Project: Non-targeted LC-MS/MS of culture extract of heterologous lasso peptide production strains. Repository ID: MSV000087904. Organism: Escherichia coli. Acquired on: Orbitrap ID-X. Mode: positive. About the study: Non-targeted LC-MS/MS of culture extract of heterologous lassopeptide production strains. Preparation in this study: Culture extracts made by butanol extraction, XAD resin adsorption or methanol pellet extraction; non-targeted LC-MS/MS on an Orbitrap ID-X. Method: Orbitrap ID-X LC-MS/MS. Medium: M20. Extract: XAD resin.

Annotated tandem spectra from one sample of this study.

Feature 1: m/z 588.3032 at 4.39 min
(120.0809, 41) [C8H10N+] / (199.1082, 322) [C9H15N2O3+] / (217.1343, 250) [C13H17N2O+] / (227.1035, 514) [C10H15N2O4+] / (229.1192, 208) [C10H17N2O4+] / (245.1291, 89) [C14H17N2O2+] / (326.1725, 49) / (344.1833, 999) / (588.3066, 46) [C29H42N5O8+ precursor]
Assignment: C29H42N5O8+; most likely C29H41N5O8 as [M+H]+. No structure assigned. Likely class: Polypeptides.
Structure candidates for C29H41N5O8 [M+H]+, most likely first: CC(C)C(NC(=O)C(CCC(=O)O)NC(=O)C1CCCN1C(=O)C(Cc1ccccc1)NC(=O)C1CCCN1)C(=O)O (in silico) (0.18); CC(C)C(NC(=O)C(CCC(=O)O)NC(=O)C1CCCN1C(=O)C1CCCN1C(=O)C(N)Cc1ccccc1)C(=O)O (in silico) (0.03); something else (0.79)

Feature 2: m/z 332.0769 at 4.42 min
(70.0651, 169) [C4H8N+] / (74.0237, 118) [C2H4NO2+] / (84.0444, 999) [C4H6NO+] / (85.0285, 111) [C4H5O2+] / (91.0542, 114) [C7H7+] / (102.0549, 111) [C4H8NO2+] / (128.0342, 65) [C5H6NO3+] / (174.0552, 106) [C10H8NO2+] / (187.0392, 58) [C11H7O3+] / (197.0595, 92) [C13H9O2+] / (202.0499, 535) [C11H8NO3+] / (203.0339, 186) [C11H7O4+] / (212.0708, 208) [C13H10NO2+] / (213.0545, 62) [C13H9O3+] / (222.0551, 107) [C14H8NO2+] / (240.0656, 453) [C14H10NO3+] / (241.0496, 170) [C14H9O4+] / (242.0815, 68) [C14H12NO3+] / (250.0499, 102) [C15H8NO3+] / (268.0605, 143) [C15H10NO4+] / (286.0714, 79) [C15H12NO5+] / (332.0759, 114) [C16H14NO7+ precursor]
Assignment: C16H14NO7+; most likely C16H13NO7 as [M+H]+. No structure assigned. Likely class: Carboxylic acids and derivatives.

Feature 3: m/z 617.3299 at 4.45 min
(86.0965, 86) [C5H12N+] / (120.0809, 125) [C8H10N+] / (127.0867, 385) [C6H11N2O+] / (155.0816, 216) [C7H11N2O2+] / (183.1494, 860) [C10H19N2O+] / (211.1444, 440) [C11H19N2O2+] / (217.1340, 83) [C13H17N2O+] / (219.1344, 71) [C9H19N2O4+] / (245.1288, 53) [C14H17N2O2+] / (284.1399, 137) [C16H18N3O2+] / (298.1770, 47) [C14H24N3O4+] / (302.1505, 95) [C16H20N3O3+] / (316.1869, 999) [C14H26N3O5+] / (371.2081, 65) / (399.2030, 92) / (463.2548, 70) [C23H35N4O6+] / (484.2903, 81) / (512.2850, 102) [C24H40N4O8+•] / (617.3278, 101) [C30H45N6O8+ precursor]
Assignment: C30H45N6O8+; most likely C30H44N6O8 as [M+H]+. No structure assigned. Likely class: Polypeptides.
Structure candidates for C30H44N6O8 [M+H]+, most likely first: CC(C)CC(NC(=O)C1CCCN1C(=O)C(Cc1ccccc1)NC(=O)C1CCCN1C(=O)CN)C(=O)NC(CO)C(=O)O (in silico) (0.08); CCC(C)C(NC(=O)C1CCCN1C(=O)C(Cc1ccccc1)NC(=O)C1CCCN1C(=O)CN)C(=O)NC(CO)C(=O)O (in silico) (0.08); something else (0.84)
